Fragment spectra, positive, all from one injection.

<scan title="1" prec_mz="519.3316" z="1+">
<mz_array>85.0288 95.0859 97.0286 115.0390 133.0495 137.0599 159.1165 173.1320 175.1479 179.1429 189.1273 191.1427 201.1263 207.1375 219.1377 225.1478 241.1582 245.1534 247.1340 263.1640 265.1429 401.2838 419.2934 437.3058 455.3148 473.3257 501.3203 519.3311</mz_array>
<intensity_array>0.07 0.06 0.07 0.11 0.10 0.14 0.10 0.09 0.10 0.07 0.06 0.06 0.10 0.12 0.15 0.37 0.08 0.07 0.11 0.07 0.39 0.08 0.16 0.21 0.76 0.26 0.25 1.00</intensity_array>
<ann>"C4H5O2+" "C7H11+" "C5H5O2+" "C5H7O3+" "C5H9O4+" "C8H9O2+" "C12H15+" "C13H17+" "C13H19+" "C12H19O+" "C13H17O+" "C13H19O+" "C14H17O+" "C13H19O2+" "C14H19O2+" "C13H21O3+" "C17H21O+" "C16H21O2+" "" "C16H23O3+" "C15H21O4+" "C29H37O+" "C29H39O2+" "C29H41O3+ loss of CH6O4" "C29H43O4+ loss of CH2O2 + H2O" "C29H45O5+ loss of CH2O2" "C30H45O6+ loss of H2O" "C30H47O7+ (precursor)"</ann>
</scan>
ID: Likely formula C30H46O7 ([M+H]+, ion C30H47O7+). Confidence 0.84. Elutes at 246 s.

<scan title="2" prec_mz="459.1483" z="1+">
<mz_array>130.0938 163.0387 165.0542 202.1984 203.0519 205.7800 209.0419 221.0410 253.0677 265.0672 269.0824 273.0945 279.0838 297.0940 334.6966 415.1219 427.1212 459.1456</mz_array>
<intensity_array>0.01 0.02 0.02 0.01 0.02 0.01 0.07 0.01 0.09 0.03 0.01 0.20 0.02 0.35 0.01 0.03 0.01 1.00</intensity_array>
<ann>"" "C9H7O3+" "C9H9O3+" "" "C6H12NaO6+" "" "C8H10NaO5+" "" "C10H14NaO6+" "C11H14NaO6+" "" "C10H18NaO7+" "C12H16NaO6+" "C12H18NaO7+" "" "" "" "C18H28NaO12+ (precursor)"</ann>
</scan>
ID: Likely formula C18H28O12 ([M+Na]+, ion C18H28NaO12+). Confidence 1.00. Elutes at 232 s.

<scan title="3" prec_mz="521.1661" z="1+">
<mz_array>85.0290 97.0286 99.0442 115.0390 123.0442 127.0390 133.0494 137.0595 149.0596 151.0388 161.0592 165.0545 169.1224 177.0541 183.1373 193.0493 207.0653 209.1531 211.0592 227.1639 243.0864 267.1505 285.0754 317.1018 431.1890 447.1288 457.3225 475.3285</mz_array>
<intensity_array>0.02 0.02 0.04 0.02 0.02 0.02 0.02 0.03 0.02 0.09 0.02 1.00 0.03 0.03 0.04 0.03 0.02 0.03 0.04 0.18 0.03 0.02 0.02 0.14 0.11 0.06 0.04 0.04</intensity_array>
<ann>"" "" "" "" "" "" "" "" "" "C8H7O3+" "" "C9H9O3+" "" "" "" "" "" "" "" "C13H23O3+" "" "" "" "C17H17O6+" "" "C22H23O10+ loss of C3H6O2" "" ""</ann>
</scan>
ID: Ion formula C25H29O12+; adduct and structure open. Confidence 0.94. Elutes at 252 s.

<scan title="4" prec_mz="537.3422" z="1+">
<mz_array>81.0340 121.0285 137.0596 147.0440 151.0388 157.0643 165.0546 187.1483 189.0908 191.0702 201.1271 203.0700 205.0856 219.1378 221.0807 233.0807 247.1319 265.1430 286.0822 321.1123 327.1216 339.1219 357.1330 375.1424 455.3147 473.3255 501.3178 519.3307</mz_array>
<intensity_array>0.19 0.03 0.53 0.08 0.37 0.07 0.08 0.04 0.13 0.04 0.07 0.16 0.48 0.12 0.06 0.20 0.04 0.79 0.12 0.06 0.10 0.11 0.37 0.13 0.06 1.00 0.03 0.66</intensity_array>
<ann>"C5H5O+" "" "C8H9O2+" "C9H7O2+" "C8H7O3+" "C11H9O+" "C9H9O3+" "" "C12H13O2+" "" "C14H17O+" "C12H11O3+" "C12H13O3+" "C14H19O2+" "C12H13O4+" "C13H13O4+" "" "C15H21O4+" "C16H14O5+•" "" "" "" "" "" "C29H43O4+ loss of CH6O4" "C29H45O5+ loss of CH2O2 + H2O" "" "C30H47O7+ loss of H2O"</ann>
</scan>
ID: Ion formula C30H49O8+; adduct and structure open. Confidence 1.00. Elutes at 252 s.

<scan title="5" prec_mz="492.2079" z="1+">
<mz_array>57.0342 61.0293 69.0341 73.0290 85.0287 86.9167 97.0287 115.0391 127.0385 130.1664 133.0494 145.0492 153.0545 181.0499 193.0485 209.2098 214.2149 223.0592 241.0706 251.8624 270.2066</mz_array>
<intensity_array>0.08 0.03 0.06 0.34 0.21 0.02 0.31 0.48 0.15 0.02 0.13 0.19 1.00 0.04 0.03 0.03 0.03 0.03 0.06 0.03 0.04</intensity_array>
<ann>"C3H5O+" "" "C4H5O+" "C3H5O2+" "C4H5O2+" "" "C5H5O2+" "C5H7O3+" "C6H7O3+" "" "C5H9O4+" "C6H9O4+" "C8H9O3+" "" "" "" "" "" "C11H13O6+" "" ""</ann>
</scan>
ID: Likely formula C21H30O12 ([M+NH4]+, ion C21H34NO12+). Confidence 0.97. Elutes at 241 s.

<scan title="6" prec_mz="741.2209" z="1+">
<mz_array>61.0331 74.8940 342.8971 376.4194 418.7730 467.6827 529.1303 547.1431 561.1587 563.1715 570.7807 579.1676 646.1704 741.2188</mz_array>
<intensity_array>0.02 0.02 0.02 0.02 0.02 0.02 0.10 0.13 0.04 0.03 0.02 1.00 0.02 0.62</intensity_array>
<ann>"" "" "" "" "" "" "C24H26NaO12+" "C24H28NaO13+" "C25H30NaO13+" "" "" "C25H32NaO14+" "" "C31H42NaO19+ (precursor)"</ann>
</scan>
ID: Ion formula C31H42NaO19+; adduct and structure open. Confidence 0.96. Elutes at 232 s.

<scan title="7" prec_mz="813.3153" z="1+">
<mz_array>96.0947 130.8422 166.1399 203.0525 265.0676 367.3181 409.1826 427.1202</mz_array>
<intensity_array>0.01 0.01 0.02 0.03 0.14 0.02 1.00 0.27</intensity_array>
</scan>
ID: No annotation. Elutes at 235 s.

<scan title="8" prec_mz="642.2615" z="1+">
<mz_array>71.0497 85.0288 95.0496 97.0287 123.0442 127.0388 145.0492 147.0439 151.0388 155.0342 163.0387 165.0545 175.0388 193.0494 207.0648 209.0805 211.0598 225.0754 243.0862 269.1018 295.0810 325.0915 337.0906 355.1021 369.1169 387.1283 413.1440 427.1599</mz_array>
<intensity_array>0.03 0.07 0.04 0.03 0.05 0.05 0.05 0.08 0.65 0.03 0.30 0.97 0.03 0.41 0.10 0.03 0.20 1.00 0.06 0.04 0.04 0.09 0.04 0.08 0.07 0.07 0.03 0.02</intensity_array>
<ann>"" "C4H5O2+" "" "" "C7H7O2+" "C6H7O3+" "C6H9O4+" "C9H7O2+" "C8H7O3+" "" "C9H7O3+" "C9H9O3+" "" "C10H9O4+" "C11H11O4+" "" "C10H11O5+" "C11H13O5+" "C11H15O6+" "" "C14H15O7+" "C15H17O8+" "C16H17O8+" "" "" "C17H23O10+" "" ""</ann>
</scan>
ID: Likely formula C26H40O17 ([M+NH4]+, ion C26H44NO17+). Confidence 0.99. Elutes at 249 s.

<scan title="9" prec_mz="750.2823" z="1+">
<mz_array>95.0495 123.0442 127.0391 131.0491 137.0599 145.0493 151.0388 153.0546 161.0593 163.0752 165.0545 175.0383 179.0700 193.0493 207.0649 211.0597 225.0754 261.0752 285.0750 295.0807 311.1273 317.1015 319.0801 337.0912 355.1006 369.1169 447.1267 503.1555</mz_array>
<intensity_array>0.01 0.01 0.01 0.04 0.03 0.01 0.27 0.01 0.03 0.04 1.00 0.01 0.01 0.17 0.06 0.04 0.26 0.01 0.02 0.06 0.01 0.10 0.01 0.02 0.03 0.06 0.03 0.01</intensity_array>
<ann>"" "" "" "" "" "" "C8H7O3+" "" "" "C10H11O2+" "C9H9O3+" "" "" "C10H9O4+" "C11H11O4+" "C10H11O5+" "C11H13O5+" "" "" "C14H15O7+" "" "C17H17O6+" "" "" "" "C17H21O9+" "" ""</ann>
</scan>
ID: Likely formula C32H44O19 ([M+NH4]+, ion C32H48NO19+). Class: Prenol lipids. Confidence 0.98. Elutes at 251 s.

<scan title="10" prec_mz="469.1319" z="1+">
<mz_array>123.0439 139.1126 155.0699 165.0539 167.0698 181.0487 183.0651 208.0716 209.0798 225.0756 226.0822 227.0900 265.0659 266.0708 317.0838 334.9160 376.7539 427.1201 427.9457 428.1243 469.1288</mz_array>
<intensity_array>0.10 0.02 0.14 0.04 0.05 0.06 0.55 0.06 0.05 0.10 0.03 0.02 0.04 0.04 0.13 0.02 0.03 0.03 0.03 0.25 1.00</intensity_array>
<ann>"C7H7O2+" "" "C8H11O3+" "C9H9O3+" "C9H11O3+" "C9H9O4+" "C9H11O4+" "" "C11H13O4+" "C11H13O5+" "" "" "" "" "C11H18NaO9+" "" "" "C17H24NaO11+ loss of C2H2O" "" "" "C19H26NaO12+ (precursor)"</ann>
</scan>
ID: Likely formula C19H26O12 ([M+Na]+, ion C19H26NaO12+). Confidence 0.94. Elutes at 244 s.

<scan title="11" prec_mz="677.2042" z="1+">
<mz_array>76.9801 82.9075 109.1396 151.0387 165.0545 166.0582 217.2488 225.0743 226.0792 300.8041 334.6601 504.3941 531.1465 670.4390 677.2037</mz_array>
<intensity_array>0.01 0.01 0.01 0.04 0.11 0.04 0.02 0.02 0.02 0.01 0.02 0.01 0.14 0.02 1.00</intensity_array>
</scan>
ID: Unknown. Elutes at 248 s.

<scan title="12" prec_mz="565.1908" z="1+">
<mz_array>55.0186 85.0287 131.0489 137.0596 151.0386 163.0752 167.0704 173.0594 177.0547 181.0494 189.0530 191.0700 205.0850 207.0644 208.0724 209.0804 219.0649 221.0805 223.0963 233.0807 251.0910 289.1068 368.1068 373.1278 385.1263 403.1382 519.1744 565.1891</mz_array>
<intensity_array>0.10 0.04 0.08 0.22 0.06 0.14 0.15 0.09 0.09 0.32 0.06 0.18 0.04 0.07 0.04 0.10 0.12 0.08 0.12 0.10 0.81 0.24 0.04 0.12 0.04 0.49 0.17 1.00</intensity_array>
<ann>"C3H3O+" "C4H5O2+" "C9H7O+" "C8H9O2+" "C8H7O3+" "C10H11O2+" "C9H11O3+" "C11H9O2+" "C10H9O3+" "C9H9O4+" "" "C11H11O3+" "C12H13O3+" "C11H11O4+" "" "C11H13O4+" "C12H11O4+" "C12H13O4+" "C12H15O4+" "C13H13O4+" "C13H15O5+" "C16H17O5+" "" "C20H21O7+" "C21H21O7+" "C21H23O8+" "" "C27H33O13+ (precursor)"</ann>
</scan>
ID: Ion formula C27H33O13+; adduct and structure open. Confidence 1.00. Elutes at 232 s.

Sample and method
Species: Fraxinus pennsylvanica
Mass spectrometer: Orbitrap Fusion
Setting: botanical garden, adult live plants
Material: leaf
Study: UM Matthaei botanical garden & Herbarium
